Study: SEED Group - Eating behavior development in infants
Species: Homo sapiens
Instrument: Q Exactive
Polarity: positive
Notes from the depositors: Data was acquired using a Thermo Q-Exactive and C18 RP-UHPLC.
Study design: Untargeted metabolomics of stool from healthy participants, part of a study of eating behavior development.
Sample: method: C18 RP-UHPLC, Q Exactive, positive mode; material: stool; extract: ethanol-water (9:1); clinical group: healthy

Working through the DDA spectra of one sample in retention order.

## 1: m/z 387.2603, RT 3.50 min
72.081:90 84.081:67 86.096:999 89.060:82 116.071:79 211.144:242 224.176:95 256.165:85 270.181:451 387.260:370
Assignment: Likely formula C18H34N4O5 ([M+H]+, ion C18H35N4O5+). Likely class: Carboxylic acids and derivatives.
Peak formulas, by exact mass: 72.081 C4H10N+ | 84.081 C5H10N+ | 86.096 C5H12N+ | 116.071 C5H10NO2+ | 211.144 C11H19N2O2+ (loss of C7H16N2O3) | 224.176 C12H22N3O+ (loss of C6H13NO4) | 256.165 C12H22N3O3+ (loss of C6H13NO2) | 270.181 C13H24N3O3+ (loss of C5H11NO2) | 387.260 C18H35N4O5+ precursor

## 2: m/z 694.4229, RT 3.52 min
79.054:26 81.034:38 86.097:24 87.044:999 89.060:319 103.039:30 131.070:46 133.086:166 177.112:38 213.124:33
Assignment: Likely formula C30H60O16 ([M+NH4]+, ion C30H64NO16+).
Candidates for C30H60O16 [M+NH4]+, with the chance of each: CC(=O)OCCOCCOCCOCCOCCOCCOCCOCCOCCOCCOCCOCCOCCOCCO (in silico) 0.18 | other 0.82
Peak formulas, by exact mass: 87.044 C4H7O2+ | 89.060 C4H9O2+ | 131.070 C6H11O3+ | 133.086 C6H13O3+

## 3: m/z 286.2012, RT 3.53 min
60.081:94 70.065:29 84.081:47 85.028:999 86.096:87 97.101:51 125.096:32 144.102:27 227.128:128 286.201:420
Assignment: acylcarnitine; CAR 8:1; C15H27NO4; [M+H]+.
Peak formulas, by exact mass: 60.081 C3H10N+ | 84.081 C5H10N+ | 85.028 C4H5O2+ | 86.096 C5H12N+ | 97.101 C7H13+ (loss of C8H15NO4) | 227.128 C12H19O4+ (loss of C3H9N) | 286.201 C15H28NO4+ precursor

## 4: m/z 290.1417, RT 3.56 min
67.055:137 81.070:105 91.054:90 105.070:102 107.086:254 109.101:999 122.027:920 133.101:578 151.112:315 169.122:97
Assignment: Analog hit: 3-hydroxydecanoyl cysteine | CCCCCCCC(O)CC(=O)NC(CS)C(=O)O | [M+H]+ | delta -2.0157 | -H2. (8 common, 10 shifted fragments) That gives C13H23NO4S ([M+H]+). Treat the relationship as a lead only.
Peak formulas, by exact mass: 67.055 C5H7+ | 81.070 C6H9+ | 91.054 C7H7+ (loss of C6H17NO4S) | 105.070 C8H9+ (loss of C5H15NO4S) | 107.086 C8H11+ (loss of C5H13NO4S) | 109.101 C8H13+ (loss of C5H11NO4S) | 122.027 C3H8NO2S+ (loss of C10H16O2) | 133.101 C10H13+ (loss of C3H11NO4S) | 151.112 C10H15O+ (loss of C3H9NO3S)

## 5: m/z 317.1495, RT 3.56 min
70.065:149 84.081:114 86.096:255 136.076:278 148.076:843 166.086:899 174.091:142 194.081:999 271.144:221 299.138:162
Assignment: Likely formula C17H20N2O4 ([M+H]+, ion C17H21N2O4+).
Candidates for C17H20N2O4 [M+H]+, with the chance of each: Cc1c(C=O)[nH]c(Cc2[nH]c(C=O)c(C)c2CCC(=O)O)c1C (in silico) 0.13 | Cc1c(C=O)[nH]c(Cc2[nH]c(C=O)c(CCC(=O)O)c2C)c1C (in silico) 0.03 | other 0.84
Peak formulas, by exact mass: 70.065 C4H8N+ | 84.081 C5H10N+ | 86.096 C5H12N+ | 136.076 C8H10NO+ (loss of C9H11NO3) | 148.076 C9H10NO+ (loss of C8H11NO3) | 166.086 C9H12NO2+ (loss of C8H9NO2) | 174.091 C11H12NO+ (loss of C6H9NO3) | 194.081 C10H12NO3+ (loss of C7H9NO) | 271.144 C16H19N2O2+ (loss of CH2O2) | 299.138 C17H19N2O3+ (loss of H2O)

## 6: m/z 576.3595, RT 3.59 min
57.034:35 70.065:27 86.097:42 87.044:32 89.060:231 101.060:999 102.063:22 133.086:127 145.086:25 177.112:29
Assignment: Likely formula C25H50O13 ([M+NH4]+, ion C25H54NO13+).
Candidates for C25H50O13 [M+NH4]+, with the chance of each: COC(=O)CCCOCCOCCOCCOCCOCCOCCOCCOCCOCCOCCO (in silico) 0.07 | CCOC(=O)CCOCCOCCOCCOCCOCCOCCOCCOCCOCCOCCO 0.05 | COCCOCCOCCOCCOCCOCCOCCOCCOCCOCCOCCC(=O)OC 0.03 | other 0.85
Peak formulas, by exact mass: 89.060 C4H9O2+ | 101.060 C5H9O2+ | 133.086 C6H13O3+

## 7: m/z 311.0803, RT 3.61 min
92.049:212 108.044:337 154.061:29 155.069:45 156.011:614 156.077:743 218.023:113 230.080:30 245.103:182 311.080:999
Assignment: Neutral formula C12H14N4O4S ([M+H]+); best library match Sulfadimethoxine, SMILES COc1cc(NS(=O)(=O)c2ccc(N)cc2)nc(OC)n1. Ambiguous: Sulfadoxine (COc1ncnc(NS(=O)(=O)c2ccc(N)cc2)c1OC) fits too.
Peak formulas, by exact mass: 92.049 C6H6N+ | 108.044 C6H6NO+ | 154.061 C6H8N3O2+ (loss of C6H7NO2S) | 156.011 C6H6NO2S+ (loss of C6H9N3O2) | 156.077 C6H10N3O2+ (loss of C6H5NO2S) | 218.023 C6H8N3O4S+ (loss of C6H7N) | 245.103 C12H13N4O2+ (loss of H2O2S) | 311.080 C12H15N4O4S+ precursor

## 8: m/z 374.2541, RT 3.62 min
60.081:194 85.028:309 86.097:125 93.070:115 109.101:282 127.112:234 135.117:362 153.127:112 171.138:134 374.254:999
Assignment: Lipid: CAR 12:1;O2 (C19H35NO6, [M+H]+).
Peak formulas, by exact mass: 60.081 C3H10N+ | 85.028 C4H5O2+ | 86.097 C5H12N+ | 93.070 C7H9+ | 109.101 C8H13+ | 127.112 C8H15O+ | 135.117 C10H15+ | 153.127 C10H17O+ | 171.138 C10H19O2+ | 374.254 C19H36NO6+ precursor

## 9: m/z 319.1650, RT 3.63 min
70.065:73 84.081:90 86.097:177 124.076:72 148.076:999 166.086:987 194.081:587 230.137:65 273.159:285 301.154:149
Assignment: Likely formula C17H22N2O4 ([M+H]+, ion C17H23N2O4+).
Peak formulas, by exact mass: 70.065 C4H8N+ | 84.081 C5H10N+ | 86.097 C5H12N+ | 124.076 C7H10NO+ (loss of C10H13NO3) | 148.076 C9H10NO+ (loss of C8H13NO3) | 166.086 C9H12NO2+ (loss of C8H11NO2) | 194.081 C10H12NO3+ (loss of C7H11NO) | 273.159 C16H21N2O2+ (loss of CH2O2) | 301.154 C17H21N2O3+ (loss of H2O)

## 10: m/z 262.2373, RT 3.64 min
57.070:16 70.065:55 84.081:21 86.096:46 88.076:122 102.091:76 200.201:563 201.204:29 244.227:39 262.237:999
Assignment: The ion is C14H32NO3+.
Peak formulas, by exact mass: 70.065 C4H8N+ (loss of C10H24O3) | 86.096 C5H12N+ (loss of C9H20O3) | 88.076 C4H10NO+ (loss of C10H22O2) | 102.091 C5H12NO+ (loss of C9H20O2) | 200.201 C12H26NO+ (loss of C2H6O2) | 244.227 C14H30NO2+ (loss of H2O) | 262.237 C14H32NO3+ precursor

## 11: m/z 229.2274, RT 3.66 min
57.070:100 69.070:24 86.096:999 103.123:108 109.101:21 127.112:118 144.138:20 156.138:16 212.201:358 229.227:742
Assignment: [M+H]+ of C13H28N2O; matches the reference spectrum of CCCCCCCC(=O)NCCCCCN.
Peak formulas, by exact mass: 57.070 C4H9+ (*CCCC) | 69.070 C5H9+ (loss of C8H20N2O) | 86.096 C5H12N+ (*CCCCCN) | 103.123 C5H15N2+ (*NCCCCCN) | 109.101 C8H13+ (loss of C5H16N2O) | 127.112 C8H15O+ (*C(=O)CCCCCCC) | 144.138 C8H18NO+ (*NC(=O)CCCCCCC) | 156.138 C9H18NO+ (*CNC(=O)CCCCCCC) | 212.201 C13H26NO+ (loss of NH3) | 229.227 C13H29N2O+ precursor

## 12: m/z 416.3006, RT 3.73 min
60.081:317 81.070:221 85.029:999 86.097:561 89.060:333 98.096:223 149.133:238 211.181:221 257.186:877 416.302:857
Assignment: Lipid: CAR 15:1;O2 (C22H41NO6, [M+H]+).
Peak formulas, by exact mass: 60.081 C3H10N+ | 81.070 C6H9+ | 85.029 C4H5O2+ | 86.097 C5H12N+ | 98.096 C6H12N+ | 149.133 C11H17+ | 416.302 C22H42NO6+ precursor

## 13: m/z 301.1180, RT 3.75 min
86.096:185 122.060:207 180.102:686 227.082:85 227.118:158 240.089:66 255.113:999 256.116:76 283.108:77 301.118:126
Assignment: Likely formula C16H16N2O4 ([M+H]+, ion C16H17N2O4+).
Peak formulas, by exact mass: 122.060 C7H8NO+ (loss of C9H9NO3) | 180.102 C10H14NO2+ (loss of C6H3NO2) | 227.082 C13H11N2O2+ (loss of C3H6O2) | 227.118 C14H15N2O+ (loss of C2H2O3) | 255.113 C15H15N2O2+ (loss of CH2O2) | 283.108 C16H15N2O3+ (loss of H2O) | 301.118 C16H17N2O4+ precursor

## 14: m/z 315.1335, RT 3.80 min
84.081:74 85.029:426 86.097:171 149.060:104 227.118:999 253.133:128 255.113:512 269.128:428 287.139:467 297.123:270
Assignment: Likely formula C17H18N2O4 ([M+H]+, ion C17H19N2O4+).
Candidates for C17H18N2O4 [M+H]+, with the chance of each: C=CC1=C(C)C(=O)NC1=Cc1[nH]c(C=O)c(CCC(=O)O)c1C 0.17 | C=CC1=C(C)C(=Cc2[nH]c(C=O)c(CCC(=O)O)c2C)NC1=O 0.06 | other 0.77
Peak formulas, by exact mass: 84.081 C5H10N+ | 85.029 C4H5O2+ | 86.097 C5H12N+ | 149.060 C9H9O2+ (loss of C8H10N2O2) | 227.118 C14H15N2O+ (loss of C3H4O3) | 253.133 C16H17N2O+ (loss of CH2O3) | 255.113 C15H15N2O2+ (loss of C2H4O2) | 269.128 C16H17N2O2+ (loss of CH2O2) | 287.139 C16H19N2O3+ (loss of CO) | 297.123 C17H17N2O3+ (loss of H2O)

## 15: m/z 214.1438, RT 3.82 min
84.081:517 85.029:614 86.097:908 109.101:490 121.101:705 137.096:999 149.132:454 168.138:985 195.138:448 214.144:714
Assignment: Likely formula C11H19NO3 ([M+H]+, ion C11H20NO3+).
Peak formulas, by exact mass: 84.081 C5H10N+ (loss of C6H10O3) | 85.029 C4H5O2+ (loss of C7H15NO) | 86.097 C5H12N+ (loss of C6H8O3) | 109.101 C8H13+ (loss of C3H7NO3) | 121.101 C9H13+ (loss of C2H7NO3) | 137.096 C9H13O+ (loss of C2H7NO2) | 168.138 C10H18NO+ (loss of CH2O2) | 214.144 C11H20NO3+ precursor

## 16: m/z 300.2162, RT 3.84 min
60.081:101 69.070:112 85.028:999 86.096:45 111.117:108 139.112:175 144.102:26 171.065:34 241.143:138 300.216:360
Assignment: Level 3: CAR 9:1 | C16H29NO4 | [M+H]+.
Peak formulas, by exact mass: 60.081 C3H10N+ | 69.070 C5H9+ | 85.028 C4H5O2+ | 86.096 C5H12N+ | 111.117 C8H15+ (loss of C8H15NO4) | 139.112 C9H15O+ (loss of C7H15NO3) | 241.143 C13H21O4+ (loss of C3H9N) | 300.216 C16H30NO4+ precursor

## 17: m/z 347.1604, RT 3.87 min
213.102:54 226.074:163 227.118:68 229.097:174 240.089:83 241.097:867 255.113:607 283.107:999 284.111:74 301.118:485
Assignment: Likely formula C18H22N2O5 ([M+H]+, ion C18H23N2O5+).
Peak formulas, by exact mass: 213.102 C13H13N2O+ (loss of C5H10O4) | 226.074 C13H10N2O2+• | 227.118 C14H15N2O+ (loss of C4H8O4) | 229.097 C13H13N2O2+ (loss of C5H10O3) | 241.097 C14H13N2O2+ (loss of C4H10O3) | 255.113 C15H15N2O2+ (loss of C3H8O3) | 283.107 C16H15N2O3+ (loss of C2H8O2) | 301.118 C16H17N2O4+ (loss of C2H6O)

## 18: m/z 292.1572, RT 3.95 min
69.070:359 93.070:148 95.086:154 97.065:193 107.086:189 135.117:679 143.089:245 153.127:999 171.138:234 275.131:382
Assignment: The ion is C13H26NO4S+.
Peak formulas, by exact mass: 69.070 C5H9+ | 93.070 C7H9+ (loss of C6H17NO4S) | 95.086 C7H11+ (loss of C6H15NO4S) | 97.065 C6H9O+ (loss of C7H17NO3S) | 107.086 C8H11+ (loss of C5H15NO4S) | 135.117 C10H15+ (loss of C3H11NO4S) | 143.089 C8H15S+ (loss of C5H11NO4) | 153.127 C10H17O+ (loss of C3H9NO3S) | 171.138 C10H19O2+ (loss of C3H7NO2S) | 275.131 C13H23O4S+ (loss of NH3)

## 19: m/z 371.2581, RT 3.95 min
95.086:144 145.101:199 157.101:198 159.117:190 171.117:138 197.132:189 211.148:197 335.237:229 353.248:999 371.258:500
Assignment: The ion is C24H35O3+.
Peak formulas, by exact mass: 95.086 C7H11+ | 145.101 C11H13+ | 157.101 C12H13+ | 159.117 C12H15+ | 171.117 C13H15+ | 197.132 C15H17+ (loss of C9H18O3) | 211.148 C16H19+ (loss of C8H16O3) | 335.237 C24H31O+ (loss of 2 H2O) | 353.248 C24H33O2+ (loss of H2O) | 371.258 C24H35O3+ precursor

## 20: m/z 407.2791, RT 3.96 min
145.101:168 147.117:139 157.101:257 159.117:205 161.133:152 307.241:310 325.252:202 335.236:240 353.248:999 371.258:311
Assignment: Level 2: 3-alpha-7-beta-12-keto | C24H38O5 | [M+H]+ | CC(CCC(=O)O)C1CCC2C3C(O)CC4CC(O)CCC4(C)C3CC(=O)C12C.
Peak formulas, by exact mass: 145.101 C11H13+ | 147.117 C11H15+ | 157.101 C12H13+ | 159.117 C12H15+ | 161.133 C12H17+ | 307.241 C23H31+ (loss of CH8O5) | 325.252 C23H33O+ (loss of CH6O4) | 335.236 C24H31O+ (loss of H8O4) | 353.248 C24H33O2+ (loss of 3 H2O) | 371.258 C24H35O3+ (loss of 2 H2O)

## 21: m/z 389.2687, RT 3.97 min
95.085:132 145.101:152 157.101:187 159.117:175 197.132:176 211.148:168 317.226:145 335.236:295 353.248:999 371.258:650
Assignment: [M+H-2H2O]+ of 3alpha,6beta,7beta,12alpha-Tetrahydroxy-5beta-cholan-24-oic Acid (C24H40O6); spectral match. CC(CCC(=O)O)C1CCC2C3C(O)C(O)C4CC(O)CCC4(C)C3CC(O)C12C The spectrum does not separate it from 1beta-Hydroxycholic acid (CC(CCC(=O)O)C1CCC2C3C(O)CC4CC(O)CC(O)C4(C)C3CC(O)C12C).
Peak formulas, by exact mass: 95.085 C7H11+ | 145.101 C11H13+ | 157.101 C12H13+ | 159.117 C12H15+ | 197.132 C15H17+ (loss of C9H20O4) | 211.148 C16H19+ (loss of C8H18O4) | 317.226 C24H29+ (loss of H8O4) | 335.236 C24H31O+ (loss of 3 H2O) | 353.248 C24H33O2+ (loss of 2 H2O) | 371.258 C24H35O3+ (loss of H2O)

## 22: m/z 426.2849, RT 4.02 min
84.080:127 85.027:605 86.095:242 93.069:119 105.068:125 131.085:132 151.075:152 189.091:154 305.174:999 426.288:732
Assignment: [M+H]+ of CAR 16:3;O2, C23H39NO6 (rule-based lipid annotation).
Peak formulas, by exact mass: 131.085 C10H11+ | 151.075 C9H11O2+ | 189.091 C12H13O2+ | 426.288 C23H40NO6+ precursor

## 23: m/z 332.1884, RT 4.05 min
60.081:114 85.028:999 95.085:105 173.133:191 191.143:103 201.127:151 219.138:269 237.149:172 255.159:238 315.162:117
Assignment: Tentative composition C16H30NO4S+.
Peak formulas, by exact mass: 60.081 C3H10N+ | 85.028 C4H5O2+ | 95.085 C7H11+ | 173.133 C13H17+ (loss of C3H13NO4S) | 191.143 C13H19O+ (loss of C3H11NO3S) | 201.127 C14H17O+ (loss of C2H13NO3S) | 219.138 C14H19O2+ (loss of C2H11NO2S) | 237.149 C14H21O3+ (loss of C2H9NOS) | 255.159 C14H23O4+ (loss of C2H7NS) | 315.162 C16H27O4S+ (loss of NH3)

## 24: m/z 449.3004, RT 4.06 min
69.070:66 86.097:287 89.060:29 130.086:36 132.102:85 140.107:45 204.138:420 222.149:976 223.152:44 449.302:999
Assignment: Tentative composition C25H41N2O5+.
Peak formulas, by exact mass: 69.070 C5H9+ | 86.097 C5H12N+ | 132.102 C6H14NO2+ | 140.107 C8H14NO+ | 204.138 C13H18NO+ | 222.149 C13H20NO2+ | 449.302 C25H41N2O5+ precursor

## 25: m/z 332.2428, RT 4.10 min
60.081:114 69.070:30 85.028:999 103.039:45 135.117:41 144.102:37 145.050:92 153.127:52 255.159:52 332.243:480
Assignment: CAR 10:0;O, C17H33NO5, [M+H]+; acylcarnitine by its class-specific fragments.
Peak formulas, by exact mass: 60.081 C3H10N+ | 85.028 C4H5O2+ | 103.039 C4H7O3+ | 135.117 C10H15+ (loss of C7H19NO5) | 145.050 C6H9O4+ (loss of C11H25NO) | 153.127 C10H17O+ (loss of C7H17NO4) | 255.159 C14H23O4+ (loss of C3H11NO) | 332.243 C17H34NO5+ precursor

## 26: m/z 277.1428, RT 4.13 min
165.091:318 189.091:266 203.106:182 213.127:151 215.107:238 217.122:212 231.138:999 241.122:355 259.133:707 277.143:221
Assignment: The ion is C16H21O4+.
Peak formulas, by exact mass: 165.091 C10H13O2+ (loss of C6H8O2) | 189.091 C12H13O2+ (loss of C4H8O2) | 203.106 C13H15O2+ (loss of C3H6O2) | 213.127 C15H17O+ (loss of CH2O2 + H2O) | 215.107 C14H15O2+ (loss of C2H6O2) | 217.122 C14H17O2+ (loss of C2H4O2) | 231.138 C15H19O2+ (loss of CH2O2) | 241.122 C16H17O2+ (loss of 2 H2O) | 259.133 C16H19O3+ (loss of H2O) | 277.143 C16H21O4+ precursor

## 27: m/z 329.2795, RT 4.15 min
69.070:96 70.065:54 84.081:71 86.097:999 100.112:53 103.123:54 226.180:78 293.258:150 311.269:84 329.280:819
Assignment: The ion is C18H37N2O3+.
Peak formulas, by exact mass: 69.070 C5H9+ | 70.065 C4H8N+ | 84.081 C5H10N+ | 86.097 C5H12N+ | 100.112 C6H14N+ | 103.123 C5H15N2+ | 226.180 C13H24NO2+ (loss of C5H13NO) | 293.258 C18H33N2O+ (loss of 2 H2O) | 311.269 C18H35N2O2+ (loss of H2O) | 329.280 C18H37N2O3+ precursor

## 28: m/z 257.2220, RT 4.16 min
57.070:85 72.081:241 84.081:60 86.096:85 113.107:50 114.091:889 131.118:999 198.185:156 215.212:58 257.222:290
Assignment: Likely formula C14H28N2O2 ([M+H]+, ion C14H29N2O2+).
Candidates for C14H28N2O2 [M+H]+, with the chance of each: CCCCCCCC(=O)NCCCCNC(C)=O (in silico) 0.22 | other 0.78
Peak formulas, by exact mass: 57.070 C4H9+ | 72.081 C4H10N+ (loss of C10H19NO2) | 84.081 C5H10N+ (loss of C9H19NO2) | 86.096 C5H12N+ (loss of C9H17NO2) | 113.107 C6H13N2+ (loss of C8H16O2) | 114.091 C6H12NO+ (loss of C8H17NO) | 131.118 C6H15N2O+ (loss of C8H14O) | 198.185 C12H24NO+ (loss of C2H5NO) | 215.212 C12H27N2O+ (loss of C2H2O) | 257.222 C14H29N2O2+ precursor

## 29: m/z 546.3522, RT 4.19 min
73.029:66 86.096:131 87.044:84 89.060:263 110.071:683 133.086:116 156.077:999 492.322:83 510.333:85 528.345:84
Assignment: Tentative: His-CA (C30H47N3O6, [M+H]+), CC(CCC(=O)NC(Cc1c[nH]cn1)C(=O)O)C1CCC2C3C(O)CC4CC(O)CCC4(C)C3CC(O)C12C, or a close isomer. Ambiguous: His-bMCA (CC(CCC(=O)NC(Cc1c[nH]cn1)C(=O)O)C1CCC2C3C(O)C(O)C4CC(O)CCC4(C)C3CCC12C) fits too.
Peak formulas, by exact mass: 110.071 C5H8N3+ | 156.077 C6H10N3O2+

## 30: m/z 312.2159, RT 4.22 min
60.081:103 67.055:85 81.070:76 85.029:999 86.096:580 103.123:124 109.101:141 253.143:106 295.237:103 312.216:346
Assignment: CAR 10:2, C17H29NO4, [M+H]+; acylcarnitine by its class-specific fragments.
Peak formulas, by exact mass: 60.081 C3H10N+ | 67.055 C5H7+ | 81.070 C6H9+ | 85.029 C4H5O2+ | 86.096 C5H12N+ | 109.101 C8H13+ | 253.143 C14H21O4+ (loss of C3H9N) | 312.216 C17H30NO4+ precursor

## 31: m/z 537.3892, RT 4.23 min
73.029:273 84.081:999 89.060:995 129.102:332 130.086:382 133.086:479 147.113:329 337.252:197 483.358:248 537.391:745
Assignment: Lys-CA, CC(CCC(=O)NC(CCCCN)C(=O)O)C1CCC2C3C(O)CC4CC(O)CCC4(C)C3CC(O)C12C or a close isomer (C30H52N2O6, [M+H]+).
Candidates for C30H52N2O6 [M+H]+, with the chance of each: Lys-CA, CC(CCC(=O)NC(CCCCN)C(=O)O)C1CCC2C3C(O)CC4CC(O)CCC4(C)C3CC(O)C12C 0.22 | other 0.78
Peak formulas, by exact mass: 73.029 C3H5O2+ | 84.081 C5H10N+ | 129.102 C6H13N2O+ | 130.086 C6H12NO2+ | 147.113 C6H15N2O2+ | 483.358 C30H47N2O3+ (loss of 3 H2O) | 537.391 C30H53N2O6+ precursor

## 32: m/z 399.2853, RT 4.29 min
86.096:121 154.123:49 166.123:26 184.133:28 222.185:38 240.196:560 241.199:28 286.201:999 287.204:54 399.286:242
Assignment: Tentative composition C21H39N2O5+.
Peak formulas, by exact mass: 86.096 C5H12N+ | 154.123 C9H16NO+ | 240.196 C14H26NO2+ (loss of C7H13NO3) | 286.201 C15H28NO4+ (loss of C6H11NO) | 399.286 C21H39N2O5+ precursor

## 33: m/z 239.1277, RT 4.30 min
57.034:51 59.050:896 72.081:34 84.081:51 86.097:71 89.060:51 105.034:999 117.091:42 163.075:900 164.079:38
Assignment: Likely formula C13H18O4 ([M+H]+, ion C13H19O4+).
Candidates for C13H18O4 [M+H]+, with the chance of each: 2-[2-(2-methoxyethoxy)ethoxy]-1-phenylethanone, COCCOCCOCC(=O)c1ccccc1 0.14 | 1-(2-hydroxypropoxy)propan-2-yl benzoate, CC(O)COCC(C)OC(=O)c1ccccc1 0.09 | other 0.77
Peak formulas, by exact mass: 57.034 C3H5O+ (loss of C10H14O3) | 59.050 C3H7O+ (loss of C10H12O3) | 89.060 C4H9O2+ (loss of C9H10O2) | 105.034 C7H5O+ (loss of C6H14O3) | 117.091 C6H13O2+ (loss of C7H6O2) | 163.075 C10H11O2+ (loss of C3H8O2)

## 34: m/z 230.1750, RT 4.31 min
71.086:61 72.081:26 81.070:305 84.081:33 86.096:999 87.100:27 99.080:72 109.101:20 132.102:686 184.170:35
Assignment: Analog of Leu-C7:0 (CCCCCCC(=O)NC(CC(C)C)C(=O)O); mass difference -14.0157, -CH2. 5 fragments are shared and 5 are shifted. Formula C12H23NO3, [M+H]+. Suggests one CH2 fewer (demethylated form or lower homolog).
Peak formulas, by exact mass: 71.086 C5H11+ (loss of C7H13NO3) | 72.081 C4H10N+ (loss of C8H14O3) | 81.070 C6H9+ (loss of C6H15NO3) | 86.096 C5H12N+ (loss of C7H12O3) | 99.080 C6H11O+ (loss of C6H13NO2) | 132.102 C6H14NO2+ (loss of C6H10O) | 184.170 C11H22NO+ (loss of CH2O2)

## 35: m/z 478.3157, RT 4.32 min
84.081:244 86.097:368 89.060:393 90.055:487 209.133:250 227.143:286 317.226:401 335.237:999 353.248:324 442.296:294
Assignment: Likely formula C27H43NO6 ([M+H]+, ion C27H44NO6+).
Peak formulas, by exact mass: 84.081 C5H10N+ | 86.097 C5H12N+ | 90.055 C3H8NO2+ | 209.133 C16H17+ | 227.143 C16H19O+ | 317.226 C24H29+ (loss of C3H15NO6) | 335.237 C24H31O+ (loss of C3H13NO5) | 353.248 C24H33O2+ (loss of C3H11NO4) | 442.296 C27H40NO4+ (loss of 2 H2O)

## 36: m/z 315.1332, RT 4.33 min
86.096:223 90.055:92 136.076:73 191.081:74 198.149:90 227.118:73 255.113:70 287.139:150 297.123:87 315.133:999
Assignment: Tentative composition C17H19N2O4+.
Peak formulas, by exact mass: 86.096 C5H12N+ | 90.055 C3H8NO2+ | 136.076 C8H10NO+ (loss of C9H9NO3) | 191.081 C10H11N2O2+ (loss of C7H8O2) | 227.118 C14H15N2O+ (loss of C3H4O3) | 255.113 C15H15N2O2+ (loss of C2H4O2) | 287.139 C16H19N2O3+ (loss of CO) | 297.123 C17H17N2O3+ (loss of H2O) | 315.133 C17H19N2O4+ precursor

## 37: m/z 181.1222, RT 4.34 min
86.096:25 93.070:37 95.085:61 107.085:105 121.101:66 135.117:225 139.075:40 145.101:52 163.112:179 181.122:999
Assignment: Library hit: Dihydroactinidiolide; C11H16O2; [M+H]+; CC1(C)CCCC2(C)OC(=O)C=C12.
Peak formulas, by exact mass: 93.070 C7H9+ (loss of C4H8O2) | 95.085 C7H11+ (loss of C4H6O2) | 107.085 C8H11+ (loss of C3H6O2) | 121.101 C9H13+ (loss of C2H4O2) | 135.117 C10H15+ (loss of CH2O2) | 139.075 C8H11O2+ (loss of C3H6) | 145.101 C11H13+ (loss of 2 H2O) | 163.112 C11H15O+ (loss of H2O) | 181.122 C11H17O2+ precursor

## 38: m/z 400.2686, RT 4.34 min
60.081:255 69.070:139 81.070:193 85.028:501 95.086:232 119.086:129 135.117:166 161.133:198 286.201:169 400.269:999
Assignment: Level 3: CAR 14:2;O2 | C21H37NO6 | [M+H]+.
Peak formulas, by exact mass: 60.081 C3H10N+ | 69.070 C5H9+ | 81.070 C6H9+ | 85.028 C4H5O2+ | 95.086 C7H11+ | 119.086 C9H11+ | 135.117 C10H15+ | 161.133 C12H17+ | 286.201 C15H28NO4+ (loss of C6H10O2) | 400.269 C21H38NO6+ precursor
